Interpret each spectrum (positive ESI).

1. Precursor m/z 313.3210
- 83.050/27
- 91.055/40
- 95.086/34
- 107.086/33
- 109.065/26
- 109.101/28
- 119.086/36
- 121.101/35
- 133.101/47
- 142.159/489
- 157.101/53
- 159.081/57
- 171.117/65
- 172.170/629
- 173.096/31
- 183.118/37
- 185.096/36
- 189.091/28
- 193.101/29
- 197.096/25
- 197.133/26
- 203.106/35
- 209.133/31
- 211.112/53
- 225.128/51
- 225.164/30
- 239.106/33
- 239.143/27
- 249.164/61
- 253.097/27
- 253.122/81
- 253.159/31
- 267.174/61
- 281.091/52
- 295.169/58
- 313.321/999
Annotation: Likely formula C19H40N2O ([M+H]+, ion C19H41N2O+). Likely class: Carboxylic acids and derivatives. Confidence 0.95. Retention 9.5 min.
Assigned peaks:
- 313.321 = C19H41N2O+ precursor
- 172.170 = C10H22NO+
- 142.159 = C9H20N+
- 133.101 = C10H13+
- 121.101 = C9H13+
- 119.086 = C9H11+
- 109.101 = C8H13+
- 109.065 = C7H9O+
- 107.086 = C8H11+
- 95.086 = C7H11+
- 91.055 = C7H7+
- 83.050 = C5H7O+

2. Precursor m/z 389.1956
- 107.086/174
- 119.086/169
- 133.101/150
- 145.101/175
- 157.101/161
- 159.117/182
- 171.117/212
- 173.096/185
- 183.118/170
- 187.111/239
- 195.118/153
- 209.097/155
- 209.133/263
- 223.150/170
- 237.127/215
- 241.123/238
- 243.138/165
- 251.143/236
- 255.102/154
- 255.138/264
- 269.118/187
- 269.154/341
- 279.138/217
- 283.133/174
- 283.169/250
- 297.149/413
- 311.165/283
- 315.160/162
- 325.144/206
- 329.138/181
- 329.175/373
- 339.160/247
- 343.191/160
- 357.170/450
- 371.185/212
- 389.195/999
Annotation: The ion is C22H29O6+. Confidence 1.00. Retention 9.7 min.
Assigned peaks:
- 389.195 = C22H29O6+ precursor
- 357.170 = C21H25O5+ loss of CH4O
- 343.191 = C21H27O4+ loss of CH2O2
- 339.160 = C21H23O4+ loss of CH6O2
- 329.175 = C20H25O4+ loss of C2H4O2
- 325.144 = C20H21O4+ loss of C2H8O2
- 315.160 = C19H23O4+ loss of C3H6O2
- 311.165 = C20H23O3+ loss of C2H6O3
- 297.149 = C19H21O3+ loss of C3H8O3
- 283.169 = C19H23O2+
- 283.133 = C18H19O3+
- 279.138 = C19H19O2+
- 269.154 = C18H21O2+
- 269.118 = C17H17O3+
- 255.138 = C17H19O2+
- 255.102 = C16H15O3+
- 251.143 = C18H19O+
- 243.138 = C16H19O2+
- 241.123 = C16H17O2+
- 237.127 = C17H17O+
- 223.150 = C17H19+
- 209.133 = C16H17+
- 209.097 = C15H13O+
- 195.118 = C15H15+
- 187.111 = C13H15O+
- 183.118 = C14H15+
- 173.096 = C12H13O+
- 171.117 = C13H15+
- 159.117 = C12H15+
- 145.101 = C11H13+
- 133.101 = C10H13+
- 119.086 = C9H11+
- 107.086 = C8H11+

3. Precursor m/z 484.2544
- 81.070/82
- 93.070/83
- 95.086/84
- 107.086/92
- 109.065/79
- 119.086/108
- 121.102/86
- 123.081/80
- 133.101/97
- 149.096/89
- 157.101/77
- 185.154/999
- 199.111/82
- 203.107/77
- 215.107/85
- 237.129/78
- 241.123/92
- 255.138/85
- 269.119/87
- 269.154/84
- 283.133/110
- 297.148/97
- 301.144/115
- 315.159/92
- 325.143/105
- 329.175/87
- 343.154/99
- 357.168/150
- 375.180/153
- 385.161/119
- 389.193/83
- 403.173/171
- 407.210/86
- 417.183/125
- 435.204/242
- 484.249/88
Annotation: Likely formula C24H34O9 ([M+NH4]+, ion C24H38NO9+). Confidence 0.98. Retention 9.7 min.
Assigned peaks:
- 435.204 = C23H31O8+ loss of CH7NO
- 375.180 = C21H27O6+
- 255.138 = C17H19O2+
- 241.123 = C16H17O2+
- 215.107 = C14H15O2+
- 203.107 = C13H15O2+
- 185.154 = C11H21O2+
- 157.101 = C12H13+
- 149.096 = C10H13O+
- 133.101 = C10H13+
- 123.081 = C8H11O+
- 121.102 = C9H13+
- 119.086 = C9H11+
- 109.065 = C7H9O+
- 107.086 = C8H11+
- 95.086 = C7H11+
- 93.070 = C7H9+
- 81.070 = C6H9+

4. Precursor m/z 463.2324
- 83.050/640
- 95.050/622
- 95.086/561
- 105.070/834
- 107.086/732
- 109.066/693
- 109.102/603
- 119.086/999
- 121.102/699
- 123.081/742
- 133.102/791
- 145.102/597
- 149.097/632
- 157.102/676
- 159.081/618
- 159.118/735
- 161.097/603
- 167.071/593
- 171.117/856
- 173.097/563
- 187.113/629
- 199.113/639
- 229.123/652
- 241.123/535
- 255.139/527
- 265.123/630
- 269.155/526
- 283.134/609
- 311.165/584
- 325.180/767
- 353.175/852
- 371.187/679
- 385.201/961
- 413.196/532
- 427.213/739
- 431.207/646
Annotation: The ion is C25H35O8+. Confidence 0.95. Retention 9.6 min.
Assigned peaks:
- 431.207 = C24H31O7+ loss of CH4O
- 427.213 = C25H31O6+ loss of 2 H2O
- 413.196 = C24H29O6+ loss of CH6O2
- 385.201 = C23H29O5+ loss of C2H6O3
- 371.187 = C22H27O5+ loss of C3H8O3
- 353.175 = C22H25O4+
- 325.180 = C21H25O3+
- 311.165 = C20H23O3+
- 283.134 = C18H19O3+
- 269.155 = C18H21O2+
- 255.139 = C17H19O2+
- 241.123 = C16H17O2+
- 229.123 = C15H17O2+
- 199.113 = C14H15O+
- 187.113 = C13H15O+
- 173.097 = C12H13O+
- 171.117 = C13H15+
- 167.071 = C9H11O3+
- 161.097 = C11H13O+
- 159.118 = C12H15+
- 159.081 = C11H11O+
- 157.102 = C12H13+
- 149.097 = C10H13O+
- 145.102 = C11H13+
- 133.102 = C10H13+
- 123.081 = C8H11O+
- 121.102 = C9H13+
- 119.086 = C9H11+
- 109.102 = C8H13+
- 109.066 = C7H9O+
- 107.086 = C8H11+
- 105.070 = C8H9+
- 95.086 = C7H11+
- 95.050 = C6H7O+
- 83.050 = C5H7O+

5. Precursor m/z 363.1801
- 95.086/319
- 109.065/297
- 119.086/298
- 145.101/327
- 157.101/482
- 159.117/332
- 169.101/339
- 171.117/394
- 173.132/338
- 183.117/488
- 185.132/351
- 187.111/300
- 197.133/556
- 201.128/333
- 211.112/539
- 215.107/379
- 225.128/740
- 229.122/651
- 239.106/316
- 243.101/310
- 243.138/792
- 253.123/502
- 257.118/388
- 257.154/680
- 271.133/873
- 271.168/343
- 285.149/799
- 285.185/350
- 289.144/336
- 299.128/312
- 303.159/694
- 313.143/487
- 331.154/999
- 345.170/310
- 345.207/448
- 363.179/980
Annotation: No annotation. Retention 9.5 min.

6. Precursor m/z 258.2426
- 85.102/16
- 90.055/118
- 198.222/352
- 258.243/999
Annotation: Likely formula C15H31NO2 ([M+H]+, ion C15H32NO2+). Likely class: Carboxylic acids and derivatives. Confidence 0.99. Retention 9.3 min.
Assigned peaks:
- 258.243 = C15H32NO2+ precursor
- 198.222 = C13H28N+ loss of C2H4O2
- 90.055 = C3H8NO2+
- 85.102 = C6H13+
Candidates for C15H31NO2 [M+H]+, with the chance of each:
- 3-(dodecylamino)propanoic acid, CCCCCCCCCCCCNCCC(=O)O 0.23
- something else 0.77

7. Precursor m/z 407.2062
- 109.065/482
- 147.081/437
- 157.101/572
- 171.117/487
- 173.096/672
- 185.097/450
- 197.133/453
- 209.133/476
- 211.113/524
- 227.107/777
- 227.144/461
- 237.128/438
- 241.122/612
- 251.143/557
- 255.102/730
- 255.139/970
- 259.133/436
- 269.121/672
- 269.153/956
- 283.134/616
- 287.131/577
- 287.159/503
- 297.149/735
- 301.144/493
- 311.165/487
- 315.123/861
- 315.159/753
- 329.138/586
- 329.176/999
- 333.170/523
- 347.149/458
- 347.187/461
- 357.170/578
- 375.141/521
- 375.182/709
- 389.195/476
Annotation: Likely formula C22H30O7 ([M+H]+, ion C22H31O7+). Confidence 0.93. Retention 9.0 min.
Assigned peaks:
- 375.182 = C21H27O6+ loss of CH4O
- 357.170 = C21H25O5+ loss of CH6O2
- 347.187 = C20H27O5+ loss of C2H4O2
- 333.170 = C19H25O5+ loss of C3H6O2
- 329.176 = C20H25O4+ loss of C2H6O3
- 315.159 = C19H23O4+ loss of C3H8O3
- 311.165 = C20H23O3+ loss of C2H8O4
- 301.144 = C18H21O4+
- 297.149 = C19H21O3+
- 259.133 = C16H19O3+
- 255.139 = C17H19O2+
- 227.144 = C16H19O+
- 227.107 = C15H15O2+
- 211.113 = C15H15O+
- 209.133 = C16H17+
- 197.133 = C15H17+
- 185.097 = C13H13O+
- 173.096 = C12H13O+
- 171.117 = C13H15+
- 157.101 = C12H13+
- 147.081 = C10H11O+
- 109.065 = C7H9O+

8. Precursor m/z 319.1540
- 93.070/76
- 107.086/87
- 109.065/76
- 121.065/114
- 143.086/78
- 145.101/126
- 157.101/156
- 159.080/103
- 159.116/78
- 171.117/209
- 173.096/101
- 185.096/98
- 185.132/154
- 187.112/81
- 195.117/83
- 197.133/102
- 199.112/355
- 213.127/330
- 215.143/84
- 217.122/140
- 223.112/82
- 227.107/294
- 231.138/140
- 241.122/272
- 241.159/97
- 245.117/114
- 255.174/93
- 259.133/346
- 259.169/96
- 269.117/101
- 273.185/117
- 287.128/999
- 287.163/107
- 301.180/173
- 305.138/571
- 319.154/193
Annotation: The ion is C18H23O5+. Confidence 1.00. Retention 9.4 min.
Assigned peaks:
- 319.154 = C18H23O5+ precursor
- 287.128 = C17H19O4+ loss of CH4O
- 269.117 = C17H17O3+ loss of CH6O2
- 259.133 = C16H19O3+ loss of C2H4O2
- 241.159 = C17H21O+ loss of CH2O4
- 241.122 = C16H17O2+ loss of C2H6O3
- 231.138 = C15H19O2+ loss of C3H4O3
- 227.107 = C15H15O2+ loss of C3H8O3
- 223.112 = C16H15O+ loss of C2H8O4
- 217.122 = C14H17O2+
- 215.143 = C15H19O+
- 213.127 = C15H17O+
- 199.112 = C14H15O+
- 197.133 = C15H17+
- 195.117 = C15H15+
- 187.112 = C13H15O+
- 185.132 = C14H17+
- 185.096 = C13H13O+
- 173.096 = C12H13O+
- 171.117 = C13H15+
- 159.116 = C12H15+
- 159.080 = C11H11O+
- 157.101 = C12H13+
- 145.101 = C11H13+
- 143.086 = C11H11+
- 121.065 = C8H9O+
- 109.065 = C7H9O+
- 107.086 = C8H11+
- 93.070 = C7H9+

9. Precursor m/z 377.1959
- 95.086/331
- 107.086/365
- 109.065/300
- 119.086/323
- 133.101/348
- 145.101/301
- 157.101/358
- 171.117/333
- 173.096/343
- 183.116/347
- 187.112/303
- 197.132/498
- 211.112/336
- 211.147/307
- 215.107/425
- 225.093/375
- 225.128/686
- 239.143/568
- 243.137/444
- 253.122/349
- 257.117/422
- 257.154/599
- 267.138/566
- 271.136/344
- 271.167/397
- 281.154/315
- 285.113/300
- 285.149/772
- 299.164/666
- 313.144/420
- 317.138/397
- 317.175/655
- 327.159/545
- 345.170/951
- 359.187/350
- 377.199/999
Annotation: Unassigned. Retention 9.7 min.

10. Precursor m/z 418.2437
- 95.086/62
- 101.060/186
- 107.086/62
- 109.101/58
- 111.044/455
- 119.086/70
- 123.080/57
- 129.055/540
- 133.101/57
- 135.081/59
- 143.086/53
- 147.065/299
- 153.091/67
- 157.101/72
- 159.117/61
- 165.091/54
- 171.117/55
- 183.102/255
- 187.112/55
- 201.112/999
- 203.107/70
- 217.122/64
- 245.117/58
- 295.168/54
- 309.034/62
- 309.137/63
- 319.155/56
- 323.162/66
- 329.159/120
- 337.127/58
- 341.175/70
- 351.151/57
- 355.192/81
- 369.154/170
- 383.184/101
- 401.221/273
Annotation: The ion is C20H36NO8+. Confidence 1.00. Retention 9.5 min.
Assigned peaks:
- 329.159 = C16H25O7+ loss of C4H11NO
- 319.155 = C18H23O5+ loss of C2H13NO3
- 217.122 = C14H17O2+
- 203.107 = C13H15O2+
- 201.112 = C10H17O4+
- 187.112 = C13H15O+
- 183.102 = C10H15O3+
- 171.117 = C13H15+
- 165.091 = C10H13O2+
- 159.117 = C12H15+
- 157.101 = C12H13+
- 153.091 = C9H13O2+
- 147.065 = C6H11O4+
- 143.086 = C11H11+
- 135.081 = C9H11O+
- 133.101 = C10H13+
- 129.055 = C6H9O3+
- 123.080 = C8H11O+
- 119.086 = C9H11+
- 111.044 = C6H7O2+
- 109.101 = C8H13+
- 107.086 = C8H11+
- 101.060 = C5H9O2+
- 95.086 = C7H11+

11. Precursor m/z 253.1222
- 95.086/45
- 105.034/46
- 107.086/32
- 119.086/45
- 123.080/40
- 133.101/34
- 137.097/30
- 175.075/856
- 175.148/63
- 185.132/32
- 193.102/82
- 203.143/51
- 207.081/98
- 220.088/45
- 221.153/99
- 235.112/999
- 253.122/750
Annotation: The ion is C17H17O2+. Confidence 1.00. Retention 9.8 min.
Assigned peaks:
- 253.122 = C17H17O2+ precursor
- 235.112 = C17H15O+ loss of H2O
- 207.081 = C15H11O+ loss of C2H6O
- 193.102 = C15H13+ loss of C2H4O2
- 175.075 = C11H11O2+ loss of C6H6
- 119.086 = C9H11+
- 105.034 = C7H5O+
- 95.086 = C7H11+

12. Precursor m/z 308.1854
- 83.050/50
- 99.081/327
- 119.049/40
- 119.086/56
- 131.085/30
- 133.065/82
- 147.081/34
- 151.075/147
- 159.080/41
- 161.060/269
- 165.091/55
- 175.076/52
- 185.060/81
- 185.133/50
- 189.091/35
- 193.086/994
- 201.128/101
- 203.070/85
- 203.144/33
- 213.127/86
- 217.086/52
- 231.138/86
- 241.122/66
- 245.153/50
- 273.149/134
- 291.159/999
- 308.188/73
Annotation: The ion is C17H26NO4+. Confidence 1.00. Retention 8.9 min.
Assigned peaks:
- 308.188 = C17H26NO4+ precursor
- 291.159 = C17H23O4+ loss of NH3
- 273.149 = C17H21O3+ loss of H2O + NH3
- 245.153 = C16H21O2+ loss of CH5NO2
- 241.122 = C16H17O2+ loss of CH9NO2
- 231.138 = C15H19O2+ loss of C2H7NO2
- 213.127 = C15H17O+ loss of C2H9NO3
- 201.128 = C14H17O+
- 193.086 = C11H13O3+
- 185.133 = C14H17+
- 175.076 = C11H11O2+
- 165.091 = C10H13O2+
- 161.060 = C10H9O2+
- 159.080 = C11H11O+
- 151.075 = C9H11O2+
- 133.065 = C9H9O+
- 119.086 = C9H11+
- 99.081 = C6H11O+
- 83.050 = C5H7O+

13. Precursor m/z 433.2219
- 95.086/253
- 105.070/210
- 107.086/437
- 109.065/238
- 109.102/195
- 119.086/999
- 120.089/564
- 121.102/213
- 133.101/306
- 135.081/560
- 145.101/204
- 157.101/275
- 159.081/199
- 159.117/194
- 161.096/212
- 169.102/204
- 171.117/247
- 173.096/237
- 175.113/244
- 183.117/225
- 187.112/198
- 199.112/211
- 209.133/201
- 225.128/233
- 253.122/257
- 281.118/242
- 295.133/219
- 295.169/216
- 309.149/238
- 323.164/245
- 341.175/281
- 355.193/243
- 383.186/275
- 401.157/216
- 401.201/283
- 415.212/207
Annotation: The ion is C24H33O7+. Confidence 1.00. Retention 9.6 min.
Assigned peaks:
- 415.212 = C24H31O6+ loss of H2O
- 383.186 = C23H27O5+ loss of CH6O2
- 355.193 = C22H27O4+ loss of C2H6O3
- 341.175 = C21H25O4+ loss of C3H8O3
- 295.169 = C20H23O2+
- 253.122 = C17H17O2+
- 225.128 = C16H17O+
- 209.133 = C16H17+
- 199.112 = C14H15O+
- 187.112 = C13H15O+
- 183.117 = C14H15+
- 175.113 = C12H15O+
- 173.096 = C12H13O+
- 171.117 = C13H15+
- 169.102 = C13H13+
- 161.096 = C11H13O+
- 159.117 = C12H15+
- 159.081 = C11H11O+
- 157.101 = C12H13+
- 145.101 = C11H13+
- 135.081 = C9H11O+
- 133.101 = C10H13+
- 121.102 = C9H13+
- 119.086 = C9H11+
- 109.102 = C8H13+
- 109.065 = C7H9O+
- 107.086 = C8H11+
- 105.070 = C8H9+
- 95.086 = C7H11+

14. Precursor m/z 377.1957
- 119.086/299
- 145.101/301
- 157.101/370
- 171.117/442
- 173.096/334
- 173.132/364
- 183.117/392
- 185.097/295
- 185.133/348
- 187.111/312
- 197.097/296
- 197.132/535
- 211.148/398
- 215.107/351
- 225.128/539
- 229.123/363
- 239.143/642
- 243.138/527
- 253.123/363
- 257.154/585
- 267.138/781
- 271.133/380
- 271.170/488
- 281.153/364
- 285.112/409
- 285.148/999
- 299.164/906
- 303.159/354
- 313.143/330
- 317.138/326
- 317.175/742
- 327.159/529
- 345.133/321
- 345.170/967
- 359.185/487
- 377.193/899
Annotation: No annotation. Retention 9.8 min.

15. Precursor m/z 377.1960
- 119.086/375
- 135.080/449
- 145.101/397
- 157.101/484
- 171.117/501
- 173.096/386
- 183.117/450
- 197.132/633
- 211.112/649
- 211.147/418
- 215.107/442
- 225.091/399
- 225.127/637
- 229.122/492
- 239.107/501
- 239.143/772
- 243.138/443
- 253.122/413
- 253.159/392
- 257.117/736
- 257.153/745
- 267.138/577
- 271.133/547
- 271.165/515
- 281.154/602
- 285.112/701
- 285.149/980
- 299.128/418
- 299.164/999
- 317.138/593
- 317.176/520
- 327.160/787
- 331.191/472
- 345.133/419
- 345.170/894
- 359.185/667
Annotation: No confident match or formula. Retention 9.3 min.

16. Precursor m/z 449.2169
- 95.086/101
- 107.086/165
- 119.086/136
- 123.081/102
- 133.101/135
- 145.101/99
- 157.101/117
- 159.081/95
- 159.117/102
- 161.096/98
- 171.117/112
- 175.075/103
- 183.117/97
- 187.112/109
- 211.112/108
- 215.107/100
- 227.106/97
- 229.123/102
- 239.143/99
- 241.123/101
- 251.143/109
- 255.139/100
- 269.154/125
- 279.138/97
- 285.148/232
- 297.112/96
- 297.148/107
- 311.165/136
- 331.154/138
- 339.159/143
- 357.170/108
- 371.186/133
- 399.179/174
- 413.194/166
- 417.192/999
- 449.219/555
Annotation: Likely formula C24H32O8 ([M+H]+, ion C24H33O8+). Confidence 0.90. Retention 9.4 min.
Assigned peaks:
- 449.219 = C24H33O8+ precursor
- 417.192 = C23H29O7+ loss of CH4O
- 371.186 = C22H27O5+ loss of C2H6O3
- 357.170 = C21H25O5+ loss of C3H8O3
- 311.165 = C20H23O3+
- 285.148 = C18H21O3+
- 269.154 = C18H21O2+
- 255.139 = C17H19O2+
- 251.143 = C18H19O+
- 241.123 = C16H17O2+
- 239.143 = C17H19O+
- 229.123 = C15H17O2+
- 215.107 = C14H15O2+
- 211.112 = C15H15O+
- 187.112 = C13H15O+
- 183.117 = C14H15+
- 175.075 = C11H11O2+
- 171.117 = C13H15+
- 161.096 = C11H13O+
- 159.117 = C12H15+
- 159.081 = C11H11O+
- 157.101 = C12H13+
- 145.101 = C11H13+
- 133.101 = C10H13+
- 123.081 = C8H11O+
- 119.086 = C9H11+
- 107.086 = C8H11+
- 95.086 = C7H11+

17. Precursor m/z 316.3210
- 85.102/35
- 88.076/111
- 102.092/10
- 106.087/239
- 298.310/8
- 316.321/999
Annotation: The ion is C19H42NO2+. Confidence 1.00. Retention 9.7 min.
Assigned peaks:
- 316.321 = C19H42NO2+ precursor
- 85.102 = C6H13+

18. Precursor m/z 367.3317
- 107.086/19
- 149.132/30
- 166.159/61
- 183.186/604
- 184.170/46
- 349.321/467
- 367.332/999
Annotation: The ion is C22H43N2O2+. Likely class: Lactams. Confidence 0.98. Retention 9.5 min.
Assigned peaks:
- 367.332 = C22H43N2O2+ precursor
- 349.321 = C22H41N2O+ loss of H2O
- 184.170 = C11H22NO+
- 183.186 = C11H23N2+
- 166.159 = C11H20N+
- 149.132 = C11H17+

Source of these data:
Source given for the study: environmental samples
Acquired on: Q Exactive
Study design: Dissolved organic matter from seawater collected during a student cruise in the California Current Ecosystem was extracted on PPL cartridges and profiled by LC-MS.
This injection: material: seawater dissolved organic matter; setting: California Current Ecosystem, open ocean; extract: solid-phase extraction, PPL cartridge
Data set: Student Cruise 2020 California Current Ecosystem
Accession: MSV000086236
